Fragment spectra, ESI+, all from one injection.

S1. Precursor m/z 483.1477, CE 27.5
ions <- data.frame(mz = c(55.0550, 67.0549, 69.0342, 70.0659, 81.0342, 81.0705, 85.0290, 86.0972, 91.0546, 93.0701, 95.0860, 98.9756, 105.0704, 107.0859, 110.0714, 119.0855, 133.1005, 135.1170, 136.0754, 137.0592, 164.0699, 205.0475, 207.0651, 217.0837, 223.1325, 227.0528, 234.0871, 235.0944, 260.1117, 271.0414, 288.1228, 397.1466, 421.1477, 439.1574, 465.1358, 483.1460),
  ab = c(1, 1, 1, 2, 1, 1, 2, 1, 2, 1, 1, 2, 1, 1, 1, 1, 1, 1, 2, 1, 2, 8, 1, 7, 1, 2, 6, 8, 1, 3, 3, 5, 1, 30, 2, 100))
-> Formula only (level 4): C19H21ClF2N8O3, [M+H]+.
Fragment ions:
- 483.1460 = C19H22ClF2N8O3+ precursor
- 465.1358 = C19H20ClF2N8O2+
- 439.1574 = C18H22ClF2N8O+
- 397.1466 = C16H20ClF2N8+
- 271.0414 = C7H10ClF2N4O3+
- 235.0944 = C9H11N6O2+
- 207.0651 = C6H12ClN4O2+
- 133.1005 = C10H13+
- 110.0714 = C5H8N3+
- 95.0860 = C7H11+
- 93.0701 = C7H9+
- 85.0290 = C4H5O2+
- 81.0705 = C6H9+
- 70.0659 = C4H8N+
- 69.0342 = C4H5O+

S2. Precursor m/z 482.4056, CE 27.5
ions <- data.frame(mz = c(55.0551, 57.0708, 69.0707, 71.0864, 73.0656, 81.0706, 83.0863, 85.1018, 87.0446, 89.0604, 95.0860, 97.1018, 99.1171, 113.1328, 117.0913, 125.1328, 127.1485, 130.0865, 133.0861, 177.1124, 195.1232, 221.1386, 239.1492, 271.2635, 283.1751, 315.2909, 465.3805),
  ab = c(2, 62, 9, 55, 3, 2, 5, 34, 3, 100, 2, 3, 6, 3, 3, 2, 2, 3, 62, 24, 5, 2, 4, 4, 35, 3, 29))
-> Likely formula C25H52O7 ([M+NH4]+, ion C25H56NO7+). Likely class: Organooxygen compounds. Estimated probability 0.99.
Ranked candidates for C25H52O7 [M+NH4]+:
- CCCCCCCCCCCCCOCCOCCOCCOCCOCCOCCO, p=0.30
- CC(C)CCCCCCCCCCOCCOCCOCCOCCOCCOCCO, p=0.11
- other, p=0.59
Fragment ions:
- 465.3805 = C25H53O7+
- 283.1751 = C12H27O7+
- 239.1492 = C10H23O6+
- 195.1232 = C8H19O5+
- 99.1171 = C7H15+
- 85.1018 = C6H13+
- 83.0863 = C6H11+
- 71.0864 = C5H11+
- 69.0707 = C5H9+
- 57.0708 = C4H9+

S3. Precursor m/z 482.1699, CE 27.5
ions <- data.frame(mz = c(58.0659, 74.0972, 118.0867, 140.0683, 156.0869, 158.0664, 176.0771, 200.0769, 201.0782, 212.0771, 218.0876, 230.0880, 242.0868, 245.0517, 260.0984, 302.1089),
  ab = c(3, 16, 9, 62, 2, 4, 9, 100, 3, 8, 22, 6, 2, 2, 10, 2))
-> Not annotated.

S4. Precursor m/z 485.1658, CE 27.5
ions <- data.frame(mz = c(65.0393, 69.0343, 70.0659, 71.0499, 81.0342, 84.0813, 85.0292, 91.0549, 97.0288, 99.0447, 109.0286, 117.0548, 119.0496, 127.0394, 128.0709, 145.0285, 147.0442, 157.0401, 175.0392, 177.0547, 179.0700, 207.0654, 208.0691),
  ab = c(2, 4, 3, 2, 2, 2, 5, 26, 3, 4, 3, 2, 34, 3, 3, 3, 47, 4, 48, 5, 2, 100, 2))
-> The ion is C22H29O12+. Estimated probability 1.00.
Fragment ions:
- 207.0654 = C11H11O4+
- 177.0547 = C10H9O3+
- 175.0392 = C10H7O3+
- 147.0442 = C9H7O2+
- 119.0496 = C8H7O+
- 91.0549 = C7H7+
- 85.0292 = C4H5O2+

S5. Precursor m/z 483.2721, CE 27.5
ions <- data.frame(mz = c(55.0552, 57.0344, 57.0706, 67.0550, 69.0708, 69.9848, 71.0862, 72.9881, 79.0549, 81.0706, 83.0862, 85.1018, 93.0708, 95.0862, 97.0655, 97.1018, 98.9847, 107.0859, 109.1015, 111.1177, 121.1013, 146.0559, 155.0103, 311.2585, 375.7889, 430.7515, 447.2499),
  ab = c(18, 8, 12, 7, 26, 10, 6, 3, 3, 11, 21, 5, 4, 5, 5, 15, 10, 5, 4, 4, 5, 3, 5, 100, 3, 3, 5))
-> Likely formula C22H43O9P ([M+H]+, ion C22H44O9P+). Likely class: Glycerophospholipids. Estimated probability 0.98.
Fragment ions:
- 311.2585 = C19H35O3+
- 155.0103 = C3H8O5P+
- 121.1013 = C9H13+
- 107.0859 = C8H11+
- 98.9847 = H4O4P+
- 97.1018 = C7H13+
- 97.0655 = C6H9O+
- 95.0862 = C7H11+
- 93.0708 = C7H9+
- 85.1018 = C6H13+
- 83.0862 = C6H11+
- 81.0706 = C6H9+
- 71.0862 = C5H11+
- 69.0708 = C5H9+
- 67.0550 = C5H7+
- 57.0706 = C4H9+
- 57.0344 = C3H5O+
- 55.0552 = C4H7+

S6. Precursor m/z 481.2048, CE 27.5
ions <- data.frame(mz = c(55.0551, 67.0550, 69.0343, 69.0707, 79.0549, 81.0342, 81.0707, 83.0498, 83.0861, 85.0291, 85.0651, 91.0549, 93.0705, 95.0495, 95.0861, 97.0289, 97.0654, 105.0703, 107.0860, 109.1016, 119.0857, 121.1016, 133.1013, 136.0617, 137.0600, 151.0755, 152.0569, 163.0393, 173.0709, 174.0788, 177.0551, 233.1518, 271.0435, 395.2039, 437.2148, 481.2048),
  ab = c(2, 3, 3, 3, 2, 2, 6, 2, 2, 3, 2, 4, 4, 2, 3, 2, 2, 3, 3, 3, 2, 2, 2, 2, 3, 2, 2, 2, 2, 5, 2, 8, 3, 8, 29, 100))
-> Likely formula C22H34O10 ([M+Na]+, ion C22H34NaO10+). Estimated probability 0.94.
Fragment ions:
- 481.2048 = C22H34NaO10+ precursor
- 437.2148 = C21H34NaO8+
- 395.2039 = C19H32NaO7+
- 271.0435 = C9H12NaO8+
- 233.1518 = C13H22NaO2+
- 177.0551 = C10H9O3+
- 163.0393 = C9H7O3+
- 151.0755 = C9H11O2+
- 137.0600 = C8H9O2+
- 133.1013 = C10H13+
- 121.1016 = C9H13+
- 119.0857 = C9H11+
- 109.1016 = C8H13+
- 107.0860 = C8H11+
- 105.0703 = C8H9+
- 97.0654 = C6H9O+
- 97.0289 = C5H5O2+
- 95.0861 = C7H11+
- 95.0495 = C6H7O+
- 93.0705 = C7H9+
- 91.0549 = C7H7+
- 85.0651 = C5H9O+
- 85.0291 = C4H5O2+
- 83.0861 = C6H11+
- 83.0498 = C5H7O+
- 81.0707 = C6H9+
- 81.0342 = C5H5O+
- 79.0549 = C6H7+
- 69.0707 = C5H9+
- 69.0343 = C4H5O+
- 67.0550 = C5H7+
- 55.0551 = C4H7+

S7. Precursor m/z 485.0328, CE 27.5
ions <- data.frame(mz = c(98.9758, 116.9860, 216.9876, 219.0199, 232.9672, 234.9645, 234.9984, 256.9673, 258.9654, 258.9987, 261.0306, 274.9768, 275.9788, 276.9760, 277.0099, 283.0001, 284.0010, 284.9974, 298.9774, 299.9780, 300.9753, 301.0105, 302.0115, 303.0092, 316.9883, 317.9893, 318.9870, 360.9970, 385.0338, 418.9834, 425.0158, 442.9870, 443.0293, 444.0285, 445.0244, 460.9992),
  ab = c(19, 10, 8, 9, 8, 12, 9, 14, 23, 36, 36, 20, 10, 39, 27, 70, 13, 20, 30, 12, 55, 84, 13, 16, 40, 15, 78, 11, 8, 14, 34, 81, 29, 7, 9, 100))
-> Not annotated.

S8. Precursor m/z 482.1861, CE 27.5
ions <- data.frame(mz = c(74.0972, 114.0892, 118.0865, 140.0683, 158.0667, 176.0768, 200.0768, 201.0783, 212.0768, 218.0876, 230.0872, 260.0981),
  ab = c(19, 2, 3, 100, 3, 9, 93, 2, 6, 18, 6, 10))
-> Unassigned.

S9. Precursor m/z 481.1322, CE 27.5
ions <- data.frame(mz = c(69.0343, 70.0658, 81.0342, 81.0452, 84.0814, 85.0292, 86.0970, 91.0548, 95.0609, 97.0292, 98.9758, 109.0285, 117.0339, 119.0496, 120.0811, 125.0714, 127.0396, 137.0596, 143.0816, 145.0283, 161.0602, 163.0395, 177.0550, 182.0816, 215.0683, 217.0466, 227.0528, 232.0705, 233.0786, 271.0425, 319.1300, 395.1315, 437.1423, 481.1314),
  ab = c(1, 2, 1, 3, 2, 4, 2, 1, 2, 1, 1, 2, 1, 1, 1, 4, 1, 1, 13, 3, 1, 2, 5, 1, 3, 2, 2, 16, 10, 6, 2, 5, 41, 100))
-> Likely formula C20H26O12 ([M+Na]+, ion C20H26NaO12+). Estimated probability 0.96.
Ranked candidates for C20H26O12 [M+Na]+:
- COc1cc(C=CCO)cc(OC)c1OC1OC(COC(=O)CC(=O)O)C(O)C(O)C1O (in silico), p=0.11
- other, p=0.89
Fragment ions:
- 481.1314 = C20H26NaO12+ precursor
- 437.1423 = C19H26NaO10+
- 395.1315 = C17H24NaO9+
- 271.0425 = C9H12NaO8+
- 233.0786 = C11H14NaO4+
- 232.0705 = C11H13NaO4+•
- 227.0528 = C8H12NaO6+
- 217.0466 = C10H10NaO4+
- 215.0683 = C11H12NaO3+
- 177.0550 = C10H9O3+
- 145.0283 = C9H5O2+
- 109.0285 = C6H5O2+
- 85.0292 = C4H5O2+

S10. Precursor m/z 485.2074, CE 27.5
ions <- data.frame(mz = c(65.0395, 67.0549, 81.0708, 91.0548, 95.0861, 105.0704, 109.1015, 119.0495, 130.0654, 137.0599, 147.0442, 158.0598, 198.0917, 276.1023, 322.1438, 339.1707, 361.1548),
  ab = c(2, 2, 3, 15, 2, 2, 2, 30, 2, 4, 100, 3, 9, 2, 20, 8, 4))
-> Likely formula C29H28N2O5 ([M+H]+, ion C29H29N2O5+). Estimated probability 0.97.
Fragment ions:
- 361.1548 = C22H21N2O3+
- 339.1707 = C20H23N2O3+
- 322.1438 = C20H20NO3+
- 198.0917 = C13H12NO+
- 147.0442 = C9H7O2+
- 119.0495 = C8H7O+
- 91.0548 = C7H7+

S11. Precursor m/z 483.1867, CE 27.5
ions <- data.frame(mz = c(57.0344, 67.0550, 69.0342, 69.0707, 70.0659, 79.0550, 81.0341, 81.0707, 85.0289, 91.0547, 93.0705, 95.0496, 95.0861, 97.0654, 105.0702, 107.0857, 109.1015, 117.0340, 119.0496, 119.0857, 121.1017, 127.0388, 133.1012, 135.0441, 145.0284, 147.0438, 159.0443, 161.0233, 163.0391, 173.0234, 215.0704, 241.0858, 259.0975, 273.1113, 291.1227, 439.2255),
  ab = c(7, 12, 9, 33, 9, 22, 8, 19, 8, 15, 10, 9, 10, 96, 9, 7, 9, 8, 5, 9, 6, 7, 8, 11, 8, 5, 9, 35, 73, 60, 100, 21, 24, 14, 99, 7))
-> Likely formula C23H30O11 ([M+H]+, ion C23H31O11+). Estimated probability 0.91.
Fragment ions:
- 291.1227 = C16H19O5+
- 259.0975 = C15H15O4+
- 241.0858 = C15H13O3+
- 215.0704 = C13H11O3+
- 163.0391 = C9H7O3+
- 161.0233 = C9H5O3+
- 159.0443 = C10H7O2+
- 147.0438 = C9H7O2+
- 145.0284 = C9H5O2+
- 135.0441 = C8H7O2+
- 133.1012 = C10H13+
- 127.0388 = C6H7O3+
- 121.1017 = C9H13+
- 119.0857 = C9H11+
- 119.0496 = C8H7O+
- 117.0340 = C8H5O+
- 109.1015 = C8H13+
- 107.0857 = C8H11+
- 105.0702 = C8H9+
- 97.0654 = C6H9O+
- 95.0861 = C7H11+
- 95.0496 = C6H7O+
- 93.0705 = C7H9+
- 91.0547 = C7H7+
- 85.0289 = C4H5O2+
- 81.0707 = C6H9+
- 81.0341 = C5H5O+
- 79.0550 = C6H7+
- 69.0707 = C5H9+
- 69.0342 = C4H5O+
- 67.0550 = C5H7+
- 57.0344 = C3H5O+

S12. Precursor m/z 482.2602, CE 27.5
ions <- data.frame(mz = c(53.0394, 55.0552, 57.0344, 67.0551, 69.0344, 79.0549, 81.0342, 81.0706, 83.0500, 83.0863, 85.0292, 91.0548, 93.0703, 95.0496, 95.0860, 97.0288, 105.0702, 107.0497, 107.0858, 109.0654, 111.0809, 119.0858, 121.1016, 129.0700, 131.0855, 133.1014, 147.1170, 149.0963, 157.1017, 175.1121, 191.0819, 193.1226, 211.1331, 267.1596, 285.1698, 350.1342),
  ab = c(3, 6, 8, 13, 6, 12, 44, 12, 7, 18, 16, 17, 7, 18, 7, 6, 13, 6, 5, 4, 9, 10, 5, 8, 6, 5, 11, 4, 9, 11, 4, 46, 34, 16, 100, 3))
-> Likely formula C21H36O11 ([M+NH4]+, ion C21H40NO11+). Estimated probability 0.96.
Fragment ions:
- 285.1698 = C15H25O5+
- 211.1331 = C12H19O3+
- 193.1226 = C12H17O2+
- 175.1121 = C12H15O+
- 157.1017 = C12H13+
- 147.1170 = C11H15+
- 133.1014 = C10H13+
- 131.0855 = C10H11+
- 129.0700 = C10H9+
- 121.1016 = C9H13+
- 119.0858 = C9H11+
- 111.0809 = C7H11O+
- 107.0858 = C8H11+
- 107.0497 = C7H7O+
- 105.0702 = C8H9+
- 97.0288 = C5H5O2+
- 95.0860 = C7H11+
- 95.0496 = C6H7O+
- 93.0703 = C7H9+
- 91.0548 = C7H7+
- 85.0292 = C4H5O2+
- 83.0863 = C6H11+
- 83.0500 = C5H7O+
- 81.0706 = C6H9+
- 81.0342 = C5H5O+
- 79.0549 = C6H7+
- 69.0344 = C4H5O+
- 67.0551 = C5H7+
- 57.0344 = C3H5O+
- 55.0552 = C4H7+

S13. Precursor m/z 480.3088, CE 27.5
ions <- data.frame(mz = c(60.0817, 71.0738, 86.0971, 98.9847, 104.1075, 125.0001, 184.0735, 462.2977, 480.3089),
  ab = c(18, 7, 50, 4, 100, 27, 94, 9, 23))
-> LPC 15:1, C23H46NO7P, [M+H]+; lysophosphatidylcholine by its class-specific fragments.
Fragment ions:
- 480.3089 = C23H47NO7P+ precursor
- 462.2977 = C23H45NO6P+
- 184.0735 = C5H15NO4P+
- 125.0001 = C2H6O4P+
- 104.1075 = C5H14NO+
- 86.0971 = C5H12N+
- 60.0817 = C3H10N+

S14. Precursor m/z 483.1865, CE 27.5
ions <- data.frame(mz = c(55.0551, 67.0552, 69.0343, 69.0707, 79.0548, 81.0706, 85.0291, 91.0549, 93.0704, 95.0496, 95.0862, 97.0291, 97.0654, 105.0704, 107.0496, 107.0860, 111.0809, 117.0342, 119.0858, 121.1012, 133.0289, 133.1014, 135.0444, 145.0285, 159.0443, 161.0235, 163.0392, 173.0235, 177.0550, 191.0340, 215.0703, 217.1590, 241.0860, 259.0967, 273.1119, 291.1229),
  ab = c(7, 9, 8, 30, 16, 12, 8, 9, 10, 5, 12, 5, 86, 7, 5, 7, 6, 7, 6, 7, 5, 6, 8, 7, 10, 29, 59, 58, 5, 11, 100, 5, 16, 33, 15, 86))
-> Likely formula C23H30O11 ([M+H]+, ion C23H31O11+). Estimated probability 0.92.
Fragment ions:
- 291.1229 = C16H19O5+
- 273.1119 = C16H17O4+
- 259.0967 = C15H15O4+
- 241.0860 = C15H13O3+
- 217.1590 = C15H21O+
- 215.0703 = C13H11O3+
- 191.0340 = C10H7O4+
- 177.0550 = C10H9O3+
- 163.0392 = C9H7O3+
- 161.0235 = C9H5O3+
- 159.0443 = C10H7O2+
- 145.0285 = C9H5O2+
- 135.0444 = C8H7O2+
- 133.1014 = C10H13+
- 133.0289 = C8H5O2+
- 121.1012 = C9H13+
- 119.0858 = C9H11+
- 117.0342 = C8H5O+
- 111.0809 = C7H11O+
- 107.0860 = C8H11+
- 107.0496 = C7H7O+
- 105.0704 = C8H9+
- 97.0654 = C6H9O+
- 97.0291 = C5H5O2+
- 95.0862 = C7H11+
- 95.0496 = C6H7O+
- 93.0704 = C7H9+
- 91.0549 = C7H7+
- 85.0291 = C4H5O2+
- 81.0706 = C6H9+
- 79.0548 = C6H7+
- 69.0707 = C5H9+
- 69.0343 = C4H5O+
- 67.0552 = C5H7+
- 55.0551 = C4H7+

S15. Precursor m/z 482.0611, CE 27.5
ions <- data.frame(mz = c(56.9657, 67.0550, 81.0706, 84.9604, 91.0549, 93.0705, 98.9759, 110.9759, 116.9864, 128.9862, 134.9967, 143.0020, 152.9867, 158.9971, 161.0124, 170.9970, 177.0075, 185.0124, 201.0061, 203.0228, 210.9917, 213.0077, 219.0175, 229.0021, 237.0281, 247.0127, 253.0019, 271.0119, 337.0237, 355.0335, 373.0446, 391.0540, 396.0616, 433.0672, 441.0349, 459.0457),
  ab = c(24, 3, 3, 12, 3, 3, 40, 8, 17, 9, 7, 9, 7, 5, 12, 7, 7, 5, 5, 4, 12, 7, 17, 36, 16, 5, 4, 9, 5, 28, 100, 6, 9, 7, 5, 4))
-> Not annotated.

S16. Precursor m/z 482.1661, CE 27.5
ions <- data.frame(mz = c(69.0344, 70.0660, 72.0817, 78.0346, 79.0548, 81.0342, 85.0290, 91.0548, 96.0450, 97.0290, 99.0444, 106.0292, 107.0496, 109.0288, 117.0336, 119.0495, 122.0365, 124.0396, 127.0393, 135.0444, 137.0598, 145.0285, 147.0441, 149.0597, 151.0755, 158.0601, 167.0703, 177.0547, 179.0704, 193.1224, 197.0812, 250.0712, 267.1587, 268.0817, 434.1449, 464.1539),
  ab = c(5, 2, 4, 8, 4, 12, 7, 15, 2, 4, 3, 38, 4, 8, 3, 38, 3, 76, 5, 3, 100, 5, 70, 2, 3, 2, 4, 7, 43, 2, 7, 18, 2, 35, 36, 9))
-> The ion is C22H28NO11+. Estimated probability 1.00.
Fragment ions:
- 434.1449 = C21H24NO9+
- 268.0817 = C12H14NO6+
- 250.0712 = C12H12NO5+
- 197.0812 = C10H13O4+
- 179.0704 = C10H11O3+
- 177.0547 = C10H9O3+
- 147.0441 = C9H7O2+
- 145.0285 = C9H5O2+
- 137.0598 = C8H9O2+
- 127.0393 = C6H7O3+
- 124.0396 = C6H6NO2+
- 119.0495 = C8H7O+
- 109.0288 = C6H5O2+
- 106.0292 = C6H4NO+
- 97.0290 = C5H5O2+
- 91.0548 = C7H7+
- 85.0290 = C4H5O2+
- 81.0342 = C5H5O+
- 78.0346 = C5H4N+
- 69.0344 = C4H5O+

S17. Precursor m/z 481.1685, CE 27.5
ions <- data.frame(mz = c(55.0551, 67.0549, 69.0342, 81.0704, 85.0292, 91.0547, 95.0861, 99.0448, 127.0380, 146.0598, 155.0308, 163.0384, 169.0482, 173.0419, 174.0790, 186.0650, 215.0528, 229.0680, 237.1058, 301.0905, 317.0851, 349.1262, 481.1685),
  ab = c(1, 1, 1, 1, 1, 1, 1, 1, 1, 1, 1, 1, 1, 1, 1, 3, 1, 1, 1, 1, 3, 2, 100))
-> Likely formula C21H30O11 ([M+Na]+, ion C21H30NaO11+). Estimated probability 0.98.
Fragment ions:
- 481.1685 = C21H30NaO11+ precursor
- 349.1262 = C16H22NaO7+
- 317.0851 = C11H18NaO9+
- 301.0905 = C11H18NaO8+
- 229.0680 = C8H14NaO6+
- 215.0528 = C7H12NaO6+
- 186.0650 = C10H11NaO2+•
- 173.0419 = C5H10NaO5+
- 169.0482 = C6H10NaO4+
- 163.0384 = C9H7O3+
- 155.0308 = C5H8NaO4+
- 99.0448 = C5H7O2+
- 95.0861 = C7H11+
- 91.0547 = C7H7+
- 85.0292 = C4H5O2+
- 81.0704 = C6H9+
- 69.0342 = C4H5O+
- 67.0549 = C5H7+
- 55.0551 = C4H7+

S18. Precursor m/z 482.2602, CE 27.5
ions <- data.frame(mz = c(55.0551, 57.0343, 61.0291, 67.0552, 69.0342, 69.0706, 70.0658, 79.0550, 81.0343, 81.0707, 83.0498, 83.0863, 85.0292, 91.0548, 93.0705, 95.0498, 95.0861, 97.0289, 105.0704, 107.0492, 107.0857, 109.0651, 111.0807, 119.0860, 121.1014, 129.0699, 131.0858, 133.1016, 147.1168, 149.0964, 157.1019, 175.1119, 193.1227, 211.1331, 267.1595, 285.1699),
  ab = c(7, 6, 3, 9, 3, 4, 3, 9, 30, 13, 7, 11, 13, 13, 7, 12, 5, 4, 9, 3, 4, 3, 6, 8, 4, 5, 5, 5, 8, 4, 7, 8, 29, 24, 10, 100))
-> Likely formula C21H36O11 ([M+NH4]+, ion C21H40NO11+). Estimated probability 0.97.
Fragment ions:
- 285.1699 = C15H25O5+
- 211.1331 = C12H19O3+
- 193.1227 = C12H17O2+
- 175.1119 = C12H15O+
- 157.1019 = C12H13+
- 149.0964 = C10H13O+
- 147.1168 = C11H15+
- 133.1016 = C10H13+
- 131.0858 = C10H11+
- 129.0699 = C10H9+
- 119.0860 = C9H11+
- 111.0807 = C7H11O+
- 105.0704 = C8H9+
- 97.0289 = C5H5O2+
- 95.0861 = C7H11+
- 95.0498 = C6H7O+
- 93.0705 = C7H9+
- 91.0548 = C7H7+
- 85.0292 = C4H5O2+
- 83.0863 = C6H11+
- 83.0498 = C5H7O+
- 81.0707 = C6H9+
- 81.0343 = C5H5O+
- 79.0550 = C6H7+
- 69.0706 = C5H9+
- 67.0552 = C5H7+
- 57.0343 = C3H5O+
- 55.0551 = C4H7+

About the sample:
Source given for the study: Phyllostachys edulis
Instrument: Q Exactive
Title: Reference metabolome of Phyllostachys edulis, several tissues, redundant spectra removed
